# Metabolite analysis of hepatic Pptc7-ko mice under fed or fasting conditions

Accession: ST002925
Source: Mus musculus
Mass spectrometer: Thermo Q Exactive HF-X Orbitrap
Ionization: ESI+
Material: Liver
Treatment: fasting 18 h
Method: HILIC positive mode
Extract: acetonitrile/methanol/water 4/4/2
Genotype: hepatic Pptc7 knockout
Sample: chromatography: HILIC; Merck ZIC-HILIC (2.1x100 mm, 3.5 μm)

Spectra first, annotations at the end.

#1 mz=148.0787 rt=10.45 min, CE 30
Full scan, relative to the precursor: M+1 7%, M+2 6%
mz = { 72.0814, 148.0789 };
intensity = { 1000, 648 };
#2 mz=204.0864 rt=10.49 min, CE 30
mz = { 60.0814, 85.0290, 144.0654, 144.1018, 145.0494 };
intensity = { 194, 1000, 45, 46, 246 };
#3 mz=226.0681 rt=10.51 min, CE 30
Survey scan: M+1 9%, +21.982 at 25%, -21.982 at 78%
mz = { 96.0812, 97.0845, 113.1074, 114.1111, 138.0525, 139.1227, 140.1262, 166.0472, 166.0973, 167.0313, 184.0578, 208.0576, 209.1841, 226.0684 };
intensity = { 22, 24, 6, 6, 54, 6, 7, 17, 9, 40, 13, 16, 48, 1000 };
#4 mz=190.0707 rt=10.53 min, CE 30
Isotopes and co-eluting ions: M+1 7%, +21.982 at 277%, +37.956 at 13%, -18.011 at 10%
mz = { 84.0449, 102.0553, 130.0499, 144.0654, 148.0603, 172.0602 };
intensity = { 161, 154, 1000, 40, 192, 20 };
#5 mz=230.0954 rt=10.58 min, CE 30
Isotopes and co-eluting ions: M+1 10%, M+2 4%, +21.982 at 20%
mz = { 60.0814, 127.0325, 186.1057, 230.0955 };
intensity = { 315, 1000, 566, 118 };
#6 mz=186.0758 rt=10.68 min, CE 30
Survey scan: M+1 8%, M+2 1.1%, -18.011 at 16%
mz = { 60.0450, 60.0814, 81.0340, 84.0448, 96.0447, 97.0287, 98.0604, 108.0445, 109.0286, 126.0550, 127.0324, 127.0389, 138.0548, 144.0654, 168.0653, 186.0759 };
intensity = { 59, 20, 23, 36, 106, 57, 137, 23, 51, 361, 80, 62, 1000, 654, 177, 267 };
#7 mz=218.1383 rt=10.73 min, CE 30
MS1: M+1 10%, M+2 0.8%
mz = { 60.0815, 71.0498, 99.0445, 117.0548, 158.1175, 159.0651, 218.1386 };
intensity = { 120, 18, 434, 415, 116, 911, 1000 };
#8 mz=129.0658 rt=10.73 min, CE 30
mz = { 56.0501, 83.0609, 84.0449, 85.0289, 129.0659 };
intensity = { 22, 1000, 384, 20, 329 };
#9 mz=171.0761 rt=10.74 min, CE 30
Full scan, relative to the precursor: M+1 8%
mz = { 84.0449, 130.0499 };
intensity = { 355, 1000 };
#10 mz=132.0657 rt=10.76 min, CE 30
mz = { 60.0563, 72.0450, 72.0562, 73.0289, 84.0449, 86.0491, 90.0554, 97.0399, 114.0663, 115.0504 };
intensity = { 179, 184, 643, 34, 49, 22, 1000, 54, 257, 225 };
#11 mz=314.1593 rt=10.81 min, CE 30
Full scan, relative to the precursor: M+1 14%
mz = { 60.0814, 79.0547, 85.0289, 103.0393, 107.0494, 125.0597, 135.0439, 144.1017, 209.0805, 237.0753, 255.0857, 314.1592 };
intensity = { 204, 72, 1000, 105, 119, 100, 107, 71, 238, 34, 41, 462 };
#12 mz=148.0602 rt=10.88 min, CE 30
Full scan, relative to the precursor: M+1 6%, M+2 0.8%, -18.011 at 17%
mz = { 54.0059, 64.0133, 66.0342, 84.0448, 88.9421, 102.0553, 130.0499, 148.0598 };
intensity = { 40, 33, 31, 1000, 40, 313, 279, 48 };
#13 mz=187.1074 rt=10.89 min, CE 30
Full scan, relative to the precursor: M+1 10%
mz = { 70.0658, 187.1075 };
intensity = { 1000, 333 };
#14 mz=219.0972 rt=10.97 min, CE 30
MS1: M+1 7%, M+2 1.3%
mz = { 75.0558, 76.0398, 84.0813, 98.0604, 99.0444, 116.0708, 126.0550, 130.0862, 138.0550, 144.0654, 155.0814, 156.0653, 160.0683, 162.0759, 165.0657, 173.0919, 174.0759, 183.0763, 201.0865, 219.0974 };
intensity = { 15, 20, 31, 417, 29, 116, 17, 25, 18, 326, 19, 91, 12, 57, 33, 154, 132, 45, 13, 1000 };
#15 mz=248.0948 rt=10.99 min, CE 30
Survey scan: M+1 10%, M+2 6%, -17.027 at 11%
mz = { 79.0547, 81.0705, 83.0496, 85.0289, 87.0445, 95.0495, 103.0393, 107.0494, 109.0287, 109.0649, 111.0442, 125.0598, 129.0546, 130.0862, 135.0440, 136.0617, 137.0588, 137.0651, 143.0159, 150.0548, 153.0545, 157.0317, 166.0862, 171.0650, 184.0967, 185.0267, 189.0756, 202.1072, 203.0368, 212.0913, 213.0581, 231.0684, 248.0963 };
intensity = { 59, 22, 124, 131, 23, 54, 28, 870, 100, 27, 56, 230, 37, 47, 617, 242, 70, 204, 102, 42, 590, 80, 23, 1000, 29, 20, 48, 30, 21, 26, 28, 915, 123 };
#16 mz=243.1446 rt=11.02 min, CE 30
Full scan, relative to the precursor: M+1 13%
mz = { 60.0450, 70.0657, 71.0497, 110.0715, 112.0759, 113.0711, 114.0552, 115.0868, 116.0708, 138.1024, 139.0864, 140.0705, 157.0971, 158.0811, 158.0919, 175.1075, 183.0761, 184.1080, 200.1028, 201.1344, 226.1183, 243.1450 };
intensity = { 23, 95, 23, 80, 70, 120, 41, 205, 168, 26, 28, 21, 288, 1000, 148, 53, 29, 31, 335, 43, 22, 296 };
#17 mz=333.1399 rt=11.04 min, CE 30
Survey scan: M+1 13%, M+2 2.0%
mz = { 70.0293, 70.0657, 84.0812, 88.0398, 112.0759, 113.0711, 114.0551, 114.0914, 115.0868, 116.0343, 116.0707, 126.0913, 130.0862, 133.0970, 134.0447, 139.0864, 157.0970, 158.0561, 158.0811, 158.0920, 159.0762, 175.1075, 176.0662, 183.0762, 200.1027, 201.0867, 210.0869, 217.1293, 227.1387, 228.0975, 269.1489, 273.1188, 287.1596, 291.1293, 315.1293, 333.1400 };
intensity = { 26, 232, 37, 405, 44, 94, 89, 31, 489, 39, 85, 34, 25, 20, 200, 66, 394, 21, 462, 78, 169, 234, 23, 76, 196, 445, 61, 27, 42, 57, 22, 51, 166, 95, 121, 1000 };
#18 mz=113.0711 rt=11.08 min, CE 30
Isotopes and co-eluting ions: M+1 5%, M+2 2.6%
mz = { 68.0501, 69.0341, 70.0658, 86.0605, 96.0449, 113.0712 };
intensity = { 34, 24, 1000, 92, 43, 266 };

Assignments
1 (148.0787): The ion is C6H14NOS+.
Peak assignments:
72.0814: C4H10N+ loss of C2H4OS
148.0789: precursor
2 (204.0864): The ion is C8H14NO5+.
Peak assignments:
60.0814: C3H10N+
85.0290: C4H5O2+
144.0654: C6H10NO3+ loss of C2H4O2
145.0494: C6H9O4+ loss of C2H5NO
3 (226.0681): C8H13NNaO5+; most likely C8H13NO5 as [M+Na]+. No structure assigned. Likely class: Carboxylic acids and derivatives.
Peak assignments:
96.0812: C6H10N+
138.0525: C5H9NNaO2+ loss of C3H4O3
166.0472: C6H9NNaO3+ loss of C2H4O2
167.0313: C6H8NaO4+ loss of C2H5NO
184.0578: C6H11NNaO4+ loss of C2H2O
208.0576: C8H11NNaO4+ loss of H2O
226.0684: precursor
4 (190.0707): Level 2: N-acetyl-dl-glutamic acid | C7H11NO5 | [M+H]+ | CC(O)=NC(CCC(=O)O)C(=O)O. Compound class: Organic acids and derivatives / Carboxylic acids and derivatives.
Peak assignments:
84.0449: C4H6NO+
102.0553: C4H8NO2+ loss of C3H4O3
130.0499: C5H8NO3+ loss of C2H4O2
144.0654: C6H10NO3+ loss of CH2O2
148.0603: C5H10NO4+ loss of C2H2O
172.0602: C7H10NO4+ loss of H2O
5 (230.0954): The ion is C9H16N3O2S+. Likely class: Carboxylic acids and derivatives.
Peak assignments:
60.0814: C3H10N+
127.0325: C5H7N2S+
186.1057: C8H16N3S+ loss of CO2
230.0955: precursor
6 (186.0758): The ion is C8H12NO4+. Likely class: Organooxygen compounds.
Peak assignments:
60.0450: C2H6NO+
96.0447: C5H6NO+ loss of C3H6O3
97.0287: C5H5O2+ loss of C3H7NO2
98.0604: C5H8NO+ loss of C3H4O3
109.0286: C6H5O2+ loss of C2H7NO2
126.0550: C6H8NO2+ loss of C2H4O2
127.0389: C6H7O3+ loss of C2H5NO
138.0548: C7H8NO2+ loss of CH4O2
144.0654: C6H10NO3+ loss of C2H2O
168.0653: C8H10NO3+ loss of H2O
186.0759: precursor
7 (218.1383): The ion is C10H20NO4+.
Peak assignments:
60.0815: C3H10N+
99.0445: C5H7O2+
117.0548: C5H9O3+
158.1175: C8H16NO2+ loss of C2H4O2
159.0651: C7H11O4+ loss of C3H9N
218.1386: precursor
8 (129.0658): The ion is C5H9N2O2+. Likely class: Carboxylic acids and derivatives.
Peak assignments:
83.0609: C4H7N2+ loss of CH2O2
84.0449: C4H6NO+ loss of CH3NO
129.0659: precursor
Chance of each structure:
Glutamine, NC(=O)CCC(N)C(=O)O as [M+H-H2O]+, p=0.30
2-Amino-4-cyanobutanoic acid, N#CCCC(N)C(=O)O as [M+H]+, p=0.17
5-amino-3,4-dihydro-2H-pyrrole-2-carboxylic acid, NC1=NC(C(=O)O)CC1 as [M+H]+, p=0.06
none of these, p=0.47
9 (171.0761): The ion is C7H11N2O3+.
Peak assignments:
84.0449: C4H6NO+ loss of C3H5NO2
130.0499: C5H8NO3+ loss of C2H3N
10 (132.0657): C5H10NO3+; most likely C5H9NO3 as [M+H]+. No structure assigned. Likely class: Carboxylic acids and derivatives.
Peak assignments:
72.0450: C3H6NO+ loss of C2H4O2
84.0449: C4H6NO+ loss of CH4O2
90.0554: C3H8NO2+ loss of C2H2O
Chance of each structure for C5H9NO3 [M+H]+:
N-acetylalanine, CC(=O)NC(C)C(=O)O, p=0.40
N-Acetyl-beta-alanine, CC(=O)NCCC(=O)O, p=0.16
none of these, p=0.44
11 (314.1593): The ion is C15H24NO6+. Likely class: Fatty Acyls.
Peak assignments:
60.0814: C3H10N+
79.0547: C6H7+
85.0289: C4H5O2+
103.0393: C4H7O3+
107.0494: C7H7O+
125.0597: C7H9O2+
135.0439: C8H7O2+
144.1017: C7H14NO2+
209.0805: C11H13O4+
255.0857: C12H15O6+ loss of C3H9N
314.1592: precursor
12 (148.0602): The ion is C5H10NO4+. Likely class: Carboxylic acids and derivatives.
Peak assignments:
84.0448: C4H6NO+ loss of CH2O2 + H2O
102.0553: C4H8NO2+ loss of CH2O2
130.0499: C5H8NO3+ loss of H2O
148.0598: precursor
13 (187.1074): The ion is C8H15N2O3+. Likely class: Carboxylic acids and derivatives. May be an in-source fragment.
Peak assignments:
70.0658: C4H8N+
187.1075: precursor
14 (219.0972): C8H15N2O5+; most likely C8H14N2O5 as [M+H]+. No structure assigned. Likely class: Carboxylic acids and derivatives.
Peak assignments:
76.0398: C2H6NO2+
84.0813: C5H10N+
98.0604: C5H8NO+
99.0444: C5H7O2+
116.0708: C5H10NO2+
126.0550: C6H8NO2+ loss of C2H7NO3
130.0862: C6H12NO2+ loss of C2H3NO3
138.0550: C7H8NO2+ loss of CH7NO3
144.0654: C6H10NO3+ loss of C2H5NO2
155.0814: C7H11N2O2+ loss of CH2O2 + H2O
156.0653: C7H10NO3+ loss of CH5NO2
162.0759: C6H12NO4+ loss of C2H3NO
165.0657: C8H9N2O2+ loss of 3 H2O
173.0919: C7H13N2O3+ loss of CH2O2
174.0759: C7H12NO4+ loss of CH3NO
183.0763: C8H11N2O3+ loss of 2 H2O
219.0974: precursor
Chance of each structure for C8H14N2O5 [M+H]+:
2-[(2-aminoacetyl)amino]hexanedioic acid, NCC(=O)NC(CCCC(=O)O)C(=O)O (in silico), p=0.16
none of these, p=0.84
15 (248.0948): The ion is C10H18NO4S+.
Peak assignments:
79.0547: C6H7+
83.0496: C5H7O+
85.0289: C4H5O2+
95.0495: C6H7O+
107.0494: C7H7O+
109.0287: C6H5O2+
111.0442: C6H7O2+
125.0598: C7H9O2+
135.0440: C8H7O2+
143.0159: C6H7O2S+
150.0548: C8H8NO2+ loss of C2H10O2S
153.0545: C8H9O3+ loss of C2H9NOS
157.0317: C7H9O2S+ loss of C3H9NO2
171.0650: C8H11O4+ loss of C2H7NS
231.0684: C10H15O4S+ loss of NH3
248.0963: precursor
16 (243.1446): C10H19N4O3+; most likely C10H18N4O3 as [M+H]+. No structure assigned. Likely class: Carboxylic acids and derivatives.
Peak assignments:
70.0657: C4H8N+
110.0715: C5H8N3+
112.0759: C6H10NO+
113.0711: C5H9N2O+
114.0552: C5H8NO2+
115.0868: C5H11N2O+
116.0708: C5H10NO2+
157.0971: C7H13N2O2+ loss of C3H6N2O
158.0811: C7H12NO3+ loss of C3H7N3
158.0919: C6H12N3O2+ loss of C4H7NO
175.1075: C7H15N2O3+ loss of C3H4N2
200.1028: C8H14N3O3+ loss of C2H5N
201.1344: C8H17N4O2+ loss of C2H2O
243.1450: precursor
17 (333.1399): C12H21N4O7+; most likely C12H20N4O7 as [M+H]+. No structure assigned. Likely class: Carboxylic acids and derivatives.
Peak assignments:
70.0293: C3H4NO+
70.0657: C4H8N+
84.0812: C5H10N+
88.0398: C3H6NO2+
112.0759: C6H10NO+
113.0711: C5H9N2O+
114.0551: C5H8NO2+
114.0914: C6H12NO+
115.0868: C5H11N2O+
116.0343: C4H6NO3+
116.0707: C5H10NO2+
126.0913: C7H12NO+
130.0862: C6H12NO2+
133.0970: C5H13N2O2+
134.0447: C4H8NO4+
139.0864: C7H11N2O+
157.0970: C7H13N2O2+
158.0561: C5H8N3O3+
158.0811: C7H12NO3+
158.0920: C6H12N3O2+
159.0762: C6H11N2O3+
175.1075: C7H15N2O3+
176.0662: C5H10N3O4+
183.0762: C8H11N2O3+
200.1027: C8H14N3O3+
201.0867: C8H13N2O4+
210.0869: C9H12N3O3+
217.1293: C8H17N4O3+
227.1387: C11H19N2O3+
228.0975: C9H14N3O4+
273.1188: C10H17N4O5+ loss of C2H4O2
291.1293: C10H19N4O6+ loss of C2H2O
315.1293: C12H19N4O6+ loss of H2O
333.1400: precursor
Chance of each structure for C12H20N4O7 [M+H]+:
CC(=O)NC(CCCNC(=N)NC(CC(=O)O)C(=O)O)C(=O)O (in silico), p=0.22
none of these, p=0.78
18 (113.0711): The ion is C5H9N2O+. May be an in-source fragment.
Peak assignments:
70.0658: C4H8N+ loss of HNCO
86.0605: C4H8NO+ loss of HCN
96.0449: C5H6NO+ loss of NH3
113.0712: precursor
